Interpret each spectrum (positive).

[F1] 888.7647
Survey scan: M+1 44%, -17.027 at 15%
{"peaks": [[615.498,100,"C39H67O5+"],[589.482,75,"C37H65O5+"],[277.216,73,"C18H29O2+"],[577.518,55,"C37H69O4+"],[575.503,18,"C37H67O4+"],[151.112,11,"C10H15O+"],[617.514,9,"C39H69O5+"],[591.498,8,"C37H67O5+"],[95.085,8,"C7H11+"],[121.101,7,"C9H13+"],[135.117,6,"C10H15+"],[161.132,6,"C12H17+"],[93.070,6,"C7H9+"],[109.101,5,"C8H13+"]]}
Interpretation: Ion C55H102NO7+, likely [M+NH4]+ of C55H98O7; structure open. Likely class: Glycerolipids. Retention 647 s. Energy setting: 35.

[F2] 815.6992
{"peaks": [[184.073,100,"C5H15NO4P+"],[751.789,83],[221.139,25],[89.060,23],[230.006,23],[232.939,23],[176.125,20],[105.070,17,"C8H9+"]]}
Interpretation: Level 3: SM 42:1;O2 | C47H95N2O6P | [M+H]+. Retention 657 s. Energy setting: 35.

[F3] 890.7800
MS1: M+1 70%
{"peaks": [[617.514,100,"C39H69O5+"],[591.498,63,"C37H67O5+"],[577.519,52,"C37H69O4+"],[279.232,15,"C18H31O2+"],[183.138,15,"C11H19O2+"],[251.237,10,"C17H31O+"],[95.085,9,"C7H11+"],[575.504,7,"C37H67O4+"],[153.127,6,"C10H17O+"],[121.101,6,"C9H13+"],[589.482,5,"C37H65O5+"],[169.158,5,"C11H21O+"],[339.289,5,"C21H39O3+"],[135.117,5,"C10H15+"]]}
Interpretation: Ion C55H104NO7+, likely [M+NH4]+ of C55H100O7; structure open. Likely class: Glycerolipids. Retention 659 s. Energy setting: 35.

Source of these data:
Organism: Homo sapiens
Acquired on: Obitrap ID-X Tribrid
Sample metadata: material: tibial bone; method: reversed-phase C18, positive ESI, lipidomics; decomposition stage: Skeletonised; clinical group: deceased body donor; time: 834 days post-mortem
Project: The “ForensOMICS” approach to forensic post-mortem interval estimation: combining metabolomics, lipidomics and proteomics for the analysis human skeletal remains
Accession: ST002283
